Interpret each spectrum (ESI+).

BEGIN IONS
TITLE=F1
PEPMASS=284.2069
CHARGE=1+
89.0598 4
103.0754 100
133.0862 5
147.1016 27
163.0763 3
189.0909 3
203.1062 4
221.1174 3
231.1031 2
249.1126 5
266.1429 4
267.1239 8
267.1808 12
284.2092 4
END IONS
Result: Ion C12H30NO6+, likely [M+NH4]+ of C12H26O6; structure open. Likely class: Organooxygen compounds. (p = 0.97). RT = 4.2 min.
Chance of each structure for C12H26O6 [M+NH4]+: 2,5,8,11,14,17-Hexaoxaoctadecane, COCCOCCOCCOCCOCCOC, p=0.30 | COCCOCCOCCOCCOCCCO, p=0.13 | COCCOCCOCCOCCOCC(C)O, p=0.04 | none of these, p=0.53
Assigned peaks: 103.0754 C5H11O2+ | 133.0862 C6H13O3+ | 147.1016 C7H15O3+ | 267.1808 C12H27O6+ | 284.2092 C12H30NO6+ (precursor)

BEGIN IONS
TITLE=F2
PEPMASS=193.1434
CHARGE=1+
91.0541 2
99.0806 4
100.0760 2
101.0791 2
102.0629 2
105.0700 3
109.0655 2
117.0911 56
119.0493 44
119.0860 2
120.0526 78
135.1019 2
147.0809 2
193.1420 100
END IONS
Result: Not annotated. RT = 3.6 min

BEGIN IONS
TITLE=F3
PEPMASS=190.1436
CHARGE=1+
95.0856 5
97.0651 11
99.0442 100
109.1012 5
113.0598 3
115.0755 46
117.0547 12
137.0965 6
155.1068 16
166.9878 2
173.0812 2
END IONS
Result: The ion is C9H20NO3+. (p = 1.00). RT = 3.6 min.
Assigned peaks: 95.0856 C7H11+ | 97.0651 C6H9O+ | 99.0442 C5H7O2+ | 109.1012 C8H13+ | 115.0755 C6H11O2+ | 117.0547 C5H9O3+ | 137.0965 C9H13O+ | 155.1068 C9H15O2+

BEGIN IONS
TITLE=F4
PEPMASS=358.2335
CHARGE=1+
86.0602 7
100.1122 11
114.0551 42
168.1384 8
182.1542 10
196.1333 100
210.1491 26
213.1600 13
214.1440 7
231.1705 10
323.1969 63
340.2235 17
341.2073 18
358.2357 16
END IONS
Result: Ion C17H32N3O5+, likely [M+H]+ of C17H31N3O5; structure open. (p = 0.95). RT = 3.7 min.
Assigned peaks: 86.0602 C4H8NO+ | 100.1122 C6H14N+ | 114.0551 C5H8NO2+ | 168.1384 C10H18NO+ | 182.1542 C11H20NO+ | 196.1333 C11H18NO2+ | 210.1491 C12H20NO2+ | 213.1600 C11H21N2O2+ | 214.1440 C11H20NO3+ | 231.1705 C11H23N2O3+ | 323.1969 C17H27N2O4+ | 340.2235 C17H30N3O4+ | 341.2073 C17H29N2O5+ | 358.2357 C17H32N3O5+ (precursor)

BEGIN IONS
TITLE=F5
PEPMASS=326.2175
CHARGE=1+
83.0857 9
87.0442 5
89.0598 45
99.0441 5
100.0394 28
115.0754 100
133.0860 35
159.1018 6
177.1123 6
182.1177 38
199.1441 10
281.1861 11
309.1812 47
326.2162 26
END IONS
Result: The ion is C14H32NO7+. (p = 0.97). RT = 4.1 min.
Assigned peaks: 83.0857 C6H11+ | 87.0442 C4H7O2+ | 89.0598 C4H9O2+ | 99.0441 C5H7O2+ | 115.0754 C6H11O2+ | 133.0860 C6H13O3+ | 159.1018 C8H15O3+ | 177.1123 C8H17O4+ | 326.2162 C14H32NO7+ (precursor)

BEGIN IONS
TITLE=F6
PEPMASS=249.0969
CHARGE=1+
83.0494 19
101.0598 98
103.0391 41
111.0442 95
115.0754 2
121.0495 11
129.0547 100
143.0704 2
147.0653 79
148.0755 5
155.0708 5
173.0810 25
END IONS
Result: The ion is C10H17O7+. (p = 1.00). RT = 3.8 min.
Assigned peaks: 83.0494 C5H7O+ | 101.0598 C5H9O2+ | 103.0391 C4H7O3+ | 111.0442 C6H7O2+ | 121.0495 C4H9O4+ | 129.0547 C6H9O3+ | 147.0653 C6H11O4+ | 155.0708 C8H11O3+ | 173.0810 C8H13O4+

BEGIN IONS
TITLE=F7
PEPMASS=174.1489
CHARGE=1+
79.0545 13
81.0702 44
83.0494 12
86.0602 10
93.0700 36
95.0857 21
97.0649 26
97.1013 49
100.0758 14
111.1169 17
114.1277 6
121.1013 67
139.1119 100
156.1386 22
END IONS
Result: The ion is C9H20NO2+. Likely class: Fatty Acyls. (p = 1.00). RT = 4.3 min.
Assigned peaks: 79.0545 C6H7+ | 81.0702 C6H9+ | 83.0494 C5H7O+ | 86.0602 C4H8NO+ | 93.0700 C7H9+ | 95.0857 C7H11+ | 97.0649 C6H9O+ | 97.1013 C7H13+ | 100.0758 C5H10NO+ | 111.1169 C8H15+ | 114.1277 C7H16N+ | 121.1013 C9H13+ | 139.1119 C9H15O+ | 156.1386 C9H18NO+

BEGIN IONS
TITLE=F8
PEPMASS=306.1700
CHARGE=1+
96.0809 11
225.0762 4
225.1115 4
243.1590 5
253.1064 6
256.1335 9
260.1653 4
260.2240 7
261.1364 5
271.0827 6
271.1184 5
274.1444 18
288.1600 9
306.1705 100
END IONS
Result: The ion is C17H24NO4+. (p = 0.99). RT = 3.7 min.
Assigned peaks: 96.0809 C6H10N+ | 225.1115 C12H17O4+ | 256.1335 C16H18NO2+ | 260.1653 C16H22NO2+ | 261.1364 C15H19NO3+• | 274.1444 C16H20NO3+ | 288.1600 C17H22NO3+ | 306.1705 C17H24NO4+ (precursor)

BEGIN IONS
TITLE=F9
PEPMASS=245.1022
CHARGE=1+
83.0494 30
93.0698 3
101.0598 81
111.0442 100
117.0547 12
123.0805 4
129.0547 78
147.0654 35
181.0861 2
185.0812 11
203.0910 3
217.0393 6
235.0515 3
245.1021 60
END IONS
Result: The ion is C11H17O6+. (p = 0.99). RT = 4.1 min.
Assigned peaks: 83.0494 C5H7O+ | 101.0598 C5H9O2+ | 111.0442 C6H7O2+ | 117.0547 C5H9O3+ | 123.0805 C8H11O+ | 129.0547 C6H9O3+ | 147.0654 C6H11O4+ | 185.0812 C9H13O4+ | 245.1021 C11H17O6+ (precursor)

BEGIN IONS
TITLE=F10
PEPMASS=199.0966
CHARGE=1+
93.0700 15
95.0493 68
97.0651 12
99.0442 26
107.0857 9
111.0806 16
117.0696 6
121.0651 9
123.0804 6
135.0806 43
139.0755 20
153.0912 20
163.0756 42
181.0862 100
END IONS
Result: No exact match. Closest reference: Loliolide, CC1(C)CC(O)CC2(C)OC(=O)C=C12 ([M+H]+ 197.1172), shifted by +1.9793 (+O -CH2). Ion C10H15O4+, neutral C10H14O4. The formula is firmer than the structure. RT = 3.9 min.
Assigned peaks: 93.0700 C7H9+ | 95.0493 C6H7O+ | 97.0651 C6H9O+ | 99.0442 C5H7O2+ | 107.0857 C8H11+ | 111.0806 C7H11O+ | 121.0651 C8H9O+ | 123.0804 C8H11O+ | 135.0806 C9H11O+ | 139.0755 C8H11O2+ | 153.0912 C9H13O2+ | 163.0756 C10H11O2+ | 181.0862 C10H13O3+

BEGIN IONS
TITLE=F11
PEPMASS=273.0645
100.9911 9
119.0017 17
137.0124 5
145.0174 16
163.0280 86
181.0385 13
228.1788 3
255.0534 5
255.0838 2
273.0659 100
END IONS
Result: Unknown. RT = 3.6 min

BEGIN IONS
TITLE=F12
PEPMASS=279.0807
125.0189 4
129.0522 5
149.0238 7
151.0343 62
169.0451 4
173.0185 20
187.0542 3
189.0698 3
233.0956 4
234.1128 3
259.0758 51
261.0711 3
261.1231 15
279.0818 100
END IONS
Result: No confident match or formula. RT = 3.6 min

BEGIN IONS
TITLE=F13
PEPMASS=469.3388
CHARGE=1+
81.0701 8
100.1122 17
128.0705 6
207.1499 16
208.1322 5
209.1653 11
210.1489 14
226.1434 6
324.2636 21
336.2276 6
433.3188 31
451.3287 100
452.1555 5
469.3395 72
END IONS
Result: Ion C24H45N4O5+, likely [M+H]+ of C24H44N4O5; structure open. Likely class: Lactams. (p = 0.95). RT = 3.9 min.
Assigned peaks: 81.0701 C6H9+ | 100.1122 C6H14N+ | 128.0705 C6H10NO2+ | 207.1499 C12H19N2O+ | 209.1653 C12H21N2O+ | 210.1489 C12H20NO2+ | 226.1434 C12H20NO3+ | 324.2636 C18H34N3O2+ | 336.2276 C18H30N3O3+ | 433.3188 C24H41N4O3+ | 451.3287 C24H43N4O4+ | 469.3395 C24H45N4O5+ (precursor)

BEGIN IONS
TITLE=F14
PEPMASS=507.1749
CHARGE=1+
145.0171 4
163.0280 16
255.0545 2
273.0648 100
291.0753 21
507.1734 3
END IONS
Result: No annotation. RT = 3.6 min

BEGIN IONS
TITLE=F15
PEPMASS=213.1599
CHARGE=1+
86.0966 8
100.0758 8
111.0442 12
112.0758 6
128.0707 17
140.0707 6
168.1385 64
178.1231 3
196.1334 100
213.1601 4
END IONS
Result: The ion is C11H21N2O2+. (p = 1.00). RT = 4.1 min.
Assigned peaks: 86.0966 C5H12N+ | 100.0758 C5H10NO+ | 111.0442 C6H7O2+ | 112.0758 C6H10NO+ | 128.0707 C6H10NO2+ | 140.0707 C7H10NO2+ | 168.1385 C10H18NO+ | 196.1334 C11H18NO2+ | 213.1601 C11H21N2O2+ (precursor)

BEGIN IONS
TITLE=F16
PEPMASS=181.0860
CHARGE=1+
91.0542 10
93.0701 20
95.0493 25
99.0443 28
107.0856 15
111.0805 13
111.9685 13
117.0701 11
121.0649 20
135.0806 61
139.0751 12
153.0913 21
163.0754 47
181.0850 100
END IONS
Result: The ion is C10H13O3+. May be an in-source fragment. (p = 1.00). RT = 3.9 min.
Assigned peaks: 91.0542 C7H7+ | 93.0701 C7H9+ | 95.0493 C6H7O+ | 99.0443 C5H7O2+ | 107.0856 C8H11+ | 111.0805 C7H11O+ | 117.0701 C9H9+ | 121.0649 C8H9O+ | 135.0806 C9H11O+ | 139.0751 C8H11O2+ | 153.0913 C9H13O2+ | 163.0754 C10H11O2+ | 181.0850 C10H13O3+ (precursor)

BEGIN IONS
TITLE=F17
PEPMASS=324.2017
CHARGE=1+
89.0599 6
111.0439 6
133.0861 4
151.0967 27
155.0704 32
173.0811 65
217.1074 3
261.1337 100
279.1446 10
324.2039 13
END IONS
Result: Ion C14H30NO7+, likely [M+NH4]+ of C14H26O7; structure open. (p = 0.96). RT = 4.0 min.
Chance of each structure for C14H26O7 [M+NH4]+: 6-[2-[2-(2-ethoxyethoxy)ethoxy]ethoxy]-6-oxohexanoic acid, CCOCCOCCOCCOC(=O)CCCCC(=O)O, p=0.14 | CCOC(=O)CCCCC(=O)OCCOCCOCCO (in silico), p=0.05 | none of these, p=0.81
Assigned peaks: 89.0599 C4H9O2+ | 111.0439 C6H7O2+ | 151.0967 C6H15O4+ | 155.0704 C8H11O3+ | 173.0811 C8H13O4+ | 261.1337 C12H21O6+ | 279.1446 C12H23O7+ | 324.2039 C14H30NO7+ (precursor)

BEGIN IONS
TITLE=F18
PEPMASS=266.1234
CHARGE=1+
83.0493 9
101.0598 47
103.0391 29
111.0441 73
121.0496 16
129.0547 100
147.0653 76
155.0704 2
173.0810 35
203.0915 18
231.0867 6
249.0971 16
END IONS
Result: The ion is C10H20NO7+. (p = 1.00). RT = 3.8 min.
Assigned peaks: 83.0493 C5H7O+ | 101.0598 C5H9O2+ | 103.0391 C4H7O3+ | 111.0441 C6H7O2+ | 121.0496 C4H9O4+ | 129.0547 C6H9O3+ | 147.0653 C6H11O4+ | 173.0810 C8H13O4+ | 203.0915 C9H15O5+ | 231.0867 C10H15O6+ | 249.0971 C10H17O7+

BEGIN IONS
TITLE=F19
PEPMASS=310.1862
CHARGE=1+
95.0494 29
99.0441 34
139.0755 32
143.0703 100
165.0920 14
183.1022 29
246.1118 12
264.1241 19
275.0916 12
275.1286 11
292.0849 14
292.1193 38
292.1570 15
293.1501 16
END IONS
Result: The ion is C13H28NO7+. Another ion of the same compound would help confirm this. (p = 0.97). RT = 3.9 min.
Assigned peaks: 95.0494 C6H7O+ | 99.0441 C5H7O2+ | 139.0755 C8H11O2+ | 143.0703 C7H11O3+ | 165.0920 C10H13O2+ | 183.1022 C10H15O3+

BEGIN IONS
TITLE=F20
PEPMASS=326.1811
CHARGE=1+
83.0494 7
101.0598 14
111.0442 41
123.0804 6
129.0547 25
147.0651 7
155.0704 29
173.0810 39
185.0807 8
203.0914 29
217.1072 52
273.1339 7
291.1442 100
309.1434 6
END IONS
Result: Ion C13H28NO8+, likely [M+NH4]+ of C13H24O8; structure open. (p = 1.00). RT = 3.5 min.
Chance of each structure for C13H24O8 [M+NH4]+: O=C(CCCCC(=O)OCC(O)CO)OCCOCCO, p=0.10 | none of these, p=0.90
Assigned peaks: 83.0494 C5H7O+ | 101.0598 C5H9O2+ | 111.0442 C6H7O2+ | 123.0804 C8H11O+ | 129.0547 C6H9O3+ | 147.0651 C6H11O4+ | 155.0704 C8H11O3+ | 173.0810 C8H13O4+ | 217.1072 C10H17O5+ | 273.1339 C13H21O6+ | 291.1442 C13H23O7+

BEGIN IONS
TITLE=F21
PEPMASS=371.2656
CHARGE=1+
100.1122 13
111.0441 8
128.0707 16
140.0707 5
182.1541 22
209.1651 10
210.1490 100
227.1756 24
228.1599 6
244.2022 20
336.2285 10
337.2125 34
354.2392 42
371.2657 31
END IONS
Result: The ion is C18H35N4O4+. (p = 1.00). RT = 3.5 min.
Assigned peaks: 100.1122 C6H14N+ | 111.0441 C6H7O2+ | 128.0707 C6H10NO2+ | 140.0707 C7H10NO2+ | 182.1541 C11H20NO+ | 209.1651 C12H21N2O+ | 210.1490 C12H20NO2+ | 227.1756 C12H23N2O2+ | 228.1599 C12H22NO3+ | 244.2022 C12H26N3O2+ | 336.2285 C18H30N3O3+ | 354.2392 C18H32N3O4+ | 371.2657 C18H35N4O4+ (precursor)

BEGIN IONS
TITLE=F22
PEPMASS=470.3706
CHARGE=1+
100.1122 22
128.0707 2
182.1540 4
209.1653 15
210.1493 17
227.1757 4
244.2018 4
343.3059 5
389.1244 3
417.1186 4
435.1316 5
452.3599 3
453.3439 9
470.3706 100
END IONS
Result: Ion C24H48N5O4+, likely [M+H]+ of C24H47N5O4; structure open. (p = 0.94). RT = 3.5 min.
Assigned peaks: 100.1122 C6H14N+ | 128.0707 C6H10NO2+ | 182.1540 C11H20NO+ | 209.1653 C12H21N2O+ | 210.1493 C12H20NO2+ | 227.1757 C12H23N2O2+ | 244.2018 C12H26N3O2+ | 343.3059 C18H39N4O2+ | 452.3599 C24H46N5O3+ | 453.3439 C24H45N4O4+ | 470.3706 C24H48N5O4+ (precursor)

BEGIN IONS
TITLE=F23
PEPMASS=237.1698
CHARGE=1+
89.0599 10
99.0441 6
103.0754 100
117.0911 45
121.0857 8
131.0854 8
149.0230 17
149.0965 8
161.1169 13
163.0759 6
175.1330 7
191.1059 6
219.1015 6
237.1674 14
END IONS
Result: Ion C11H25O5+, likely [M+H]+ of C11H24O5; structure open. Likely class: Organooxygen compounds. (p = 0.94). RT = 4.1 min.
Assigned peaks: 89.0599 C4H9O2+ | 99.0441 C5H7O2+ | 103.0754 C5H11O2+ | 117.0911 C6H13O2+ | 121.0857 C5H13O3+ | 149.0965 C10H13O+ | 161.1169 C8H17O3+ | 175.1330 C9H19O3+ | 237.1674 C11H25O5+ (precursor)

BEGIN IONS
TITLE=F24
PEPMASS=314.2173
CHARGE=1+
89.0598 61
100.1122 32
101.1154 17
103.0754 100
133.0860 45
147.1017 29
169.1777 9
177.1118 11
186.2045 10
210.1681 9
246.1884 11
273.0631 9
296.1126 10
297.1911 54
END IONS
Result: The ion is C13H32NO7+. (p = 1.00). RT = 3.7 min.
Assigned peaks: 89.0598 C4H9O2+ | 103.0754 C5H11O2+ | 133.0860 C6H13O3+ | 147.1017 C7H15O3+ | 297.1911 C13H29O7+

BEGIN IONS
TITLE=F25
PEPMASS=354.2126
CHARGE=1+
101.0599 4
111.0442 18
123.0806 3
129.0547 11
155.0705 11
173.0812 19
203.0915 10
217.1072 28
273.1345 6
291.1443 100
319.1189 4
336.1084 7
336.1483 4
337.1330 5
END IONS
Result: Ion C15H32NO8+, likely [M+NH4]+ of C15H28O8; structure open. (p = 0.98). RT = 3.5 min.
Assigned peaks: 111.0442 C6H7O2+ | 129.0547 C6H9O3+ | 155.0705 C8H11O3+ | 173.0812 C8H13O4+ | 273.1345 C13H21O6+ | 291.1443 C13H23O7+

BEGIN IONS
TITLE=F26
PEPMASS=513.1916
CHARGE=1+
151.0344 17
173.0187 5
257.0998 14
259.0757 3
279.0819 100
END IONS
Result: Unknown. RT = 3.6 min

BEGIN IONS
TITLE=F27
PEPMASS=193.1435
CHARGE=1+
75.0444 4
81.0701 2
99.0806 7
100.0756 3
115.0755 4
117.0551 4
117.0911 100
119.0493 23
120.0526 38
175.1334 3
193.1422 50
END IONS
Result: Unknown. RT = 3.5 min

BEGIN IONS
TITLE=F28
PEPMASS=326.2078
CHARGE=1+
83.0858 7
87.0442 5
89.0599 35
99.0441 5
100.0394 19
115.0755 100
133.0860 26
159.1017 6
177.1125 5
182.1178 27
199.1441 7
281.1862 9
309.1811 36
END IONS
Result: Ion formula probably C16H28N3O4+. (p = 0.68). RT = 4.1 min.
Assigned peaks: 83.0858 C6H11+ | 87.0442 C4H7O2+ | 99.0441 C5H7O2+ | 100.0394 C4H6NO2+ | 115.0755 C6H11O2+ | 159.1017 C8H15O3+ | 182.1178 C10H16NO2+ | 199.1441 C10H19N2O2+ | 281.1862 C15H25N2O3+ | 309.1811 C16H25N2O4+

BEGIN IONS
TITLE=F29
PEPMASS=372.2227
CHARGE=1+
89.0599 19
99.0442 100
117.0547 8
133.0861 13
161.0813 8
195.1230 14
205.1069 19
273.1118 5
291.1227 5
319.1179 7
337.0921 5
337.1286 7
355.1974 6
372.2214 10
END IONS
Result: Ion C15H34NO9+, likely [M+NH4]+ of C15H30O9; structure open. Likely class: Carboxylic acids and derivatives. (p = 0.97). RT = 3.7 min.
Assigned peaks: 89.0599 C4H9O2+ | 99.0442 C5H7O2+ | 117.0547 C5H9O3+ | 133.0861 C6H13O3+ | 161.0813 C7H13O4+ | 195.1230 C8H19O5+ | 355.1974 C15H31O9+ | 372.2214 C15H34NO9+ (precursor)

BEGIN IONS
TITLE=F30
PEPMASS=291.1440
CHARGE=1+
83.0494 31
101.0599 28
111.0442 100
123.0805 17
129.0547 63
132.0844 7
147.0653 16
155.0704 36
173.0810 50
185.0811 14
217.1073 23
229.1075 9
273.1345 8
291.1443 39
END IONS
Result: The ion is C13H23O7+. (p = 1.00). RT = 3.5 min.
Assigned peaks: 83.0494 C5H7O+ | 101.0599 C5H9O2+ | 111.0442 C6H7O2+ | 123.0805 C8H11O+ | 129.0547 C6H9O3+ | 147.0653 C6H11O4+ | 155.0704 C8H11O3+ | 173.0810 C8H13O4+ | 185.0811 C9H13O4+ | 217.1073 C10H17O5+ | 229.1075 C11H17O5+ | 273.1345 C13H21O6+ | 291.1443 C13H23O7+ (precursor)

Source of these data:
Source given for the study: environmental samples
Mass spectrometer: Q Exactive
Material: reef water dissolved organic matter
Setting: coral reef
Study: Moorea2021 Diel PearlJam Recharge
MassIVE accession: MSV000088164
